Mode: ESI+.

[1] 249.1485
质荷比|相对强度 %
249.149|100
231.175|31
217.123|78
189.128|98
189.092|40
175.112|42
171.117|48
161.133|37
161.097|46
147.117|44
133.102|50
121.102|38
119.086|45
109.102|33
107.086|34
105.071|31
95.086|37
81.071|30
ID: Peaks explained: 217.123 C14H17O2+, 189.128 C13H17O+, 171.117 C13H15+, 161.097 C11H13O+, 147.117 C11H15+, 119.086 C9H11+. Composition C15H21O3+; not identified further. (p = 1.00). Retention time: 10.5 min.

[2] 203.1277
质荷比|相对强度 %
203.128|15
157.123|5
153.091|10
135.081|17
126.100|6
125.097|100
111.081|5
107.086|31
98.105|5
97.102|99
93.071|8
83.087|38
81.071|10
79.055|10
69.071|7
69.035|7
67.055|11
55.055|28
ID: Assigned ions: 125.097 C8H13O+, 97.102 C7H13+. Composition C10H19O4+; not identified further. May be an in-source fragment. (p = 1.00). Retention time: 10.5 min.

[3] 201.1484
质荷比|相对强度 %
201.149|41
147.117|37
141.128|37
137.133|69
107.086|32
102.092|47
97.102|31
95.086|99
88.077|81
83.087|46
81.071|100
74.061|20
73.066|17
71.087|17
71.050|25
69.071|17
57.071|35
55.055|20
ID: Main product ions: 137.133 C10H17+, 95.086 C7H11+, 83.087 C6H11+, 81.071 C6H9+. Likely formula C11H20O3 ([M+H]+, ion C11H21O3+). (p = 0.97). Retention time: 10.6 min.

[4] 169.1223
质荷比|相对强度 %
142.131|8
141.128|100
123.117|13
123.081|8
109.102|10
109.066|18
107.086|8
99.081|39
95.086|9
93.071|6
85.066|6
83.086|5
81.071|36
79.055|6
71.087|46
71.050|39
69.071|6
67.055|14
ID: Fragment formulas: 141.128 C9H17O+, 109.066 C7H9O+, 99.081 C6H11O+, 81.071 C6H9+, 71.087 C5H11+, 71.050 C4H7O+. Composition C10H17O2+; not identified further. (p = 1.00). Retention time: 10.6 min.

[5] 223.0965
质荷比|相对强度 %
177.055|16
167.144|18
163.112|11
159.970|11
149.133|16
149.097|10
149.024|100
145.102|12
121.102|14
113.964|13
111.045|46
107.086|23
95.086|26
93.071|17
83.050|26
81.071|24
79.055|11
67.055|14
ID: Assigned ions: 149.024 C8H5O3+, 111.045 C6H7O2+, 107.086 C8H11+, 95.086 C7H11+, 83.050 C5H7O+, 81.071 C6H9+. Likely formula C12H14O4 ([M+H]+, ion C12H15O4+). (p = 0.99). Retention time: 10.7 min.

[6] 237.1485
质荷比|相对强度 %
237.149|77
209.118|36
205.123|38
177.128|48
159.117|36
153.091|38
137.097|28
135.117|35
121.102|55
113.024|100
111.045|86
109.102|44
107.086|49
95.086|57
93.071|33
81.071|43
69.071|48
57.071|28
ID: Fragments: 113.024 C5H5O3+, 111.045 C6H7O2+, 107.086 C8H11+, 95.086 C7H11+. Composition C14H21O3+; not identified further. (p = 1.00). Retention time: 10.8 min.

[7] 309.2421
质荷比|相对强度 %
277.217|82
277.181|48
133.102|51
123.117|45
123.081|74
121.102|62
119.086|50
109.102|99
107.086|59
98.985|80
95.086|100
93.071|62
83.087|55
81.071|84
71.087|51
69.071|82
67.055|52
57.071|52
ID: Fragments: 109.102 C8H13+, 95.086 C7H11+, 81.071 C6H9+, 69.071 C5H9+. Level 3: related to FA 18:3;O, with +CH2 (+14.0157 Da). That gives C19H32O3 ([M+H]+). The scaffold is a hypothesis. Retention time: 10.9 min.

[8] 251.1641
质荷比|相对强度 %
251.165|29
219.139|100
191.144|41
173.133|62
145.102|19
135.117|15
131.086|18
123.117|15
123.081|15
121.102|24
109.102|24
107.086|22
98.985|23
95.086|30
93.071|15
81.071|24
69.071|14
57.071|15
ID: Likely formula C15H22O3 ([M+H]+, ion C15H23O3+). (p = 0.94). Retention time: 10.9 min.

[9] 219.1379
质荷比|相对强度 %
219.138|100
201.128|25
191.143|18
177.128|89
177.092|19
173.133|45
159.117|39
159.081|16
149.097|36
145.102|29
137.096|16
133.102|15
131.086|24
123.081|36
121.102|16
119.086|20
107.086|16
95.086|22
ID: Peaks explained: 177.128 C12H17O+, 173.133 C13H17+, 159.117 C12H15+. Composition C14H19O2+; not identified further. (p = 1.00). Retention time: 10.9 min.

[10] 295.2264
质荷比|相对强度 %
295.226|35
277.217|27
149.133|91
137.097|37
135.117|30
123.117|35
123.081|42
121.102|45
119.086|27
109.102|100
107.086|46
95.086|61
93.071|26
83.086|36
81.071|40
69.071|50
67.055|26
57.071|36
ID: Main product ions: 149.133 C11H17+, 109.102 C8H13+, 95.086 C7H11+, 69.071 C5H9+. Composition C18H31O3+; not identified further. (p = 1.00). Retention time: 10.9 min.

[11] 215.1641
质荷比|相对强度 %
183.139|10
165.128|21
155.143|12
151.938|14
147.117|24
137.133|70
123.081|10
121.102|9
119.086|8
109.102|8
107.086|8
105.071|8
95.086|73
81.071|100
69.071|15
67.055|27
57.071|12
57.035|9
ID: Assigned ions: 137.133 C10H17+, 95.086 C7H11+, 81.071 C6H9+. Likely formula C12H22O3 ([M+H]+, ion C12H23O3+). (p = 0.94). Retention time: 10.9 min.

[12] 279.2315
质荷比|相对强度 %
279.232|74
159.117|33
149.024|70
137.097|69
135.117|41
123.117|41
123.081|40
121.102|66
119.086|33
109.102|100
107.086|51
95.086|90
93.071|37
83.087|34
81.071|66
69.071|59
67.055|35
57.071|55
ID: Composition C18H31O2+; not identified further. (p = 1.00). Retention time: 11.0 min.

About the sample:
Listed for the study as a whole: Synechococcus, environmental samples
Mass spectrometer: Q Exactive
Sample metadata: method: Pos mode, MS2
Title: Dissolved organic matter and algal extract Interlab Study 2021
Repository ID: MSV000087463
